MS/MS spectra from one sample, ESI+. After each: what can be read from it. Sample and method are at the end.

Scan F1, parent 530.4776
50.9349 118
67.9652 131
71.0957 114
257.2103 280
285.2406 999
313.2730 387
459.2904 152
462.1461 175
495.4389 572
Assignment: DG 28:0, C31H60O5, [M+NH4]+; diacylglycerol by its class-specific fragments.
Fragment ions: 495.4389 = C31H59O4+ loss of H2O + NH3 | 313.2730 = C19H37O3+ | 285.2406 = C17H33O3+ | 257.2103 = C15H29O3+

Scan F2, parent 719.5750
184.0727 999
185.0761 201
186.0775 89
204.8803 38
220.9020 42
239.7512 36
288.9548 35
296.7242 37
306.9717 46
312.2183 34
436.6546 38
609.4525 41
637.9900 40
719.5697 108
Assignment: Unknown.

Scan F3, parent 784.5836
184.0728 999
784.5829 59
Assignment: Likely formula C44H82NO8P ([M+H]+, ion C44H83NO8P+). Class: Glycerophospholipids. Estimated probability 0.95.
Fragment ions: 784.5829 = precursor | 184.0728 = C5H15NO4P+

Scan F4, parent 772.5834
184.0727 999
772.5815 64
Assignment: Likely formula C43H82NO8P ([M+H]+, ion C43H83NO8P+). Class: Glycerophospholipids. Estimated probability 0.96.
Fragment ions: 772.5815 = precursor | 184.0727 = C5H15NO4P+

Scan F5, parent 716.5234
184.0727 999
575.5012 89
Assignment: The ion is C39H75NO8P+. Class: Glycerophospholipids. Estimated probability 0.99.
Fragment ions: 575.5012 = C37H67O4+ | 184.0727 = C5H15NO4P+

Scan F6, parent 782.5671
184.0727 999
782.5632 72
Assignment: Likely formula C44H80NO8P ([M+H]+, ion C44H81NO8P+). Class: Glycerophospholipids. Estimated probability 0.93.
Fragment ions: 782.5632 = precursor | 184.0727 = C5H15NO4P+

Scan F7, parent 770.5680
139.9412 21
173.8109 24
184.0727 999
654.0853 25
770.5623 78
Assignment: Best ion formula, uncertain: C43H81NO8P+.
Fragment ions: 770.5623 = precursor | 184.0727 = C5H15NO4P+

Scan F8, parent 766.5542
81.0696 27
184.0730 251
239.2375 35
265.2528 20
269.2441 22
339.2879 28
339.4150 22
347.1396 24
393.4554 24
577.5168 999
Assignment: The ion is C40H81NO10P+. Class: Glycerophospholipids. Estimated probability 0.94.
Fragment ions: 577.5168 = C37H69O4+ | 184.0730 = C5H15NO4P+

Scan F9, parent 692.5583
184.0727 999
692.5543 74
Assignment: [M+H]+ of PC O-30:0, C38H78NO7P (rule-based lipid annotation).
Fragment ions: 692.5543 = precursor | 184.0727 = C5H15NO4P+

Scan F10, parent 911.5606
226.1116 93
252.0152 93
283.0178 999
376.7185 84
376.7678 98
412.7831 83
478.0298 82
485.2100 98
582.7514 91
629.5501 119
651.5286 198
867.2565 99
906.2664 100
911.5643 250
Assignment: [M+Na]+ of PI 38:3, C47H85O13P. Estimated probability 0.91.
Fragment ions: 911.5643 = precursor | 629.5501 = C41H73O4+ | 283.0178 = C6H13NaO9P+

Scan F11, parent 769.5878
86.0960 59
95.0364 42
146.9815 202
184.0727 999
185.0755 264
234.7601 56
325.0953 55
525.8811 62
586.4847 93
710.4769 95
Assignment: No confident match or formula.

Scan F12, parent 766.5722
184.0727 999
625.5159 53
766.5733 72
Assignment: The ion is C44H81NO7P+. Class: Glycerophospholipids. Estimated probability 1.00.
Fragment ions: 766.5733 = precursor | 184.0727 = C5H15NO4P+

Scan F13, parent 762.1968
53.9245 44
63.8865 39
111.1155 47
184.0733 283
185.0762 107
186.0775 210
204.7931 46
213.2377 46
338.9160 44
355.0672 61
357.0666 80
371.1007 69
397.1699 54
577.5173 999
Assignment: Unassigned.

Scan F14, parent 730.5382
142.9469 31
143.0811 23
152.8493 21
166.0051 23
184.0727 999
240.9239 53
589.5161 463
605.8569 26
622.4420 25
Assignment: The ion is C40H77NO8P+. Class: Glycerophospholipids. Estimated probability 0.97.
Fragment ions: 589.5161 = C38H69O4+ | 184.0727 = C5H15NO4P+

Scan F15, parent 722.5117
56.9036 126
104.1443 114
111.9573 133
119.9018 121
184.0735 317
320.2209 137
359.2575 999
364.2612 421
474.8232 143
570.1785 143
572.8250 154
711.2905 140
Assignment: The ion is C41H73NO7P+. Class: Glycerophospholipids. Estimated probability 0.96.
Fragment ions: 359.2575 = C23H35O3+ | 320.2209 = C19H30NO3+ | 184.0735 = C5H15NO4P+

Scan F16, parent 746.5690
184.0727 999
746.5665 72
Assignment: [M+H]+ of PC 33:1, C41H80NO8P. Estimated probability 1.00.
Fragment ions: 746.5665 = precursor | 184.0727 = C5H15NO4P+

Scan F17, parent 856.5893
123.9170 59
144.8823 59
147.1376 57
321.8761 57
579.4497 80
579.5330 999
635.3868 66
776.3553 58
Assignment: Lipid: PI 34:0 (C43H83O13P, [M+NH4]+).
Fragment ions: 579.5330 = C37H71O4+ | 147.1376 = C8H19O2+

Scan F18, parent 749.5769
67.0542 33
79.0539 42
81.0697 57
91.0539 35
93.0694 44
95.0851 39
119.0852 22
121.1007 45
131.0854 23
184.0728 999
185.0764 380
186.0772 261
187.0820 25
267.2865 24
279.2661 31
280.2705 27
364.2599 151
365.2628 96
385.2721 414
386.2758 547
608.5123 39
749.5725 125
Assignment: No confident match or formula.

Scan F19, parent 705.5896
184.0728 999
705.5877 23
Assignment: The ion is C39H82N2O6P+. Class: Sphingolipids. Estimated probability 0.97.
Fragment ions: 705.5877 = precursor | 184.0728 = C5H15NO4P+

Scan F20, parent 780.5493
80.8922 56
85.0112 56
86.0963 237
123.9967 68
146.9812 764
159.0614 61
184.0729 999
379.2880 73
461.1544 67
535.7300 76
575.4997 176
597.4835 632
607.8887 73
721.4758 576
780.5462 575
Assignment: The ion is C42H80NNaO8P+. Class: Glycerophospholipids. Estimated probability 0.99.
Fragment ions: 780.5462 = precursor | 721.4758 = C39H71NaO8P+ loss of C3H9N | 159.0614 = C5H12NaO4+ | 146.9812 = C2H5NaO4P+ | 86.0963 = C5H12N+

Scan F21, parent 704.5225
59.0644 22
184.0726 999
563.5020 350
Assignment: The ion is C38H75NO8P+. Class: Glycerophospholipids. Estimated probability 0.98.
Fragment ions: 563.5020 = C36H67O4+ | 184.0726 = C5H15NO4P+

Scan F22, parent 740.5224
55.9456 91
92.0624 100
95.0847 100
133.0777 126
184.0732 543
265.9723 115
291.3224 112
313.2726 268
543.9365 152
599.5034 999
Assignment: The ion is C41H75NO8P+. Class: Glycerophospholipids. Estimated probability 1.00.
Fragment ions: 599.5034 = C39H67O4+ | 313.2726 = C19H37O3+ | 184.0732 = C5H15NO4P+ | 95.0847 = C7H11+

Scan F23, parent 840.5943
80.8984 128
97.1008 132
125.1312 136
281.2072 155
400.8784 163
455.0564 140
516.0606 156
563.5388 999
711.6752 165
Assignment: Unknown.

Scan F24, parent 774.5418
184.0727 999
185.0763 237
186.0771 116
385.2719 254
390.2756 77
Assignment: The ion is C45H77NO7P+. Class: Glycerophospholipids. Estimated probability 0.99.
Fragment ions: 390.2756 = C20H41NO4P+ | 385.2719 = C25H37O3+ | 184.0727 = C5H15NO4P+

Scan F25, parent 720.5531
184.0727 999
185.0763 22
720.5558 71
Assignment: PC 31:0, C39H78NO8P, [M+H]+; phosphatidylcholine by its class-specific fragments. Sum composition; the individual chains are not resolved.
Fragment ions: 720.5558 = precursor | 184.0727 = C5H15NO4P+

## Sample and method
Organism: Homo sapiens
Acquired on: Thermo Q Exactive Orbitrap
Study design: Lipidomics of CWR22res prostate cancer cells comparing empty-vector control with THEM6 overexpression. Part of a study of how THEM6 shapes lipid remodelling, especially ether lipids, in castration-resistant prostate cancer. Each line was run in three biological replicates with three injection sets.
Preparation in this study: Monophasic extraction of cell plates with butanol-methanol 1:1; reversed-phase Acquity CSH C18 (100 x 2.1 mm, 1.7 um) on Q Exactive Orbitrap, positive mode.
Strain: CWR22res
Material: prostate cancer cells
Genotype: empty vector control
Extract: butanol-methanol 1:1
Title: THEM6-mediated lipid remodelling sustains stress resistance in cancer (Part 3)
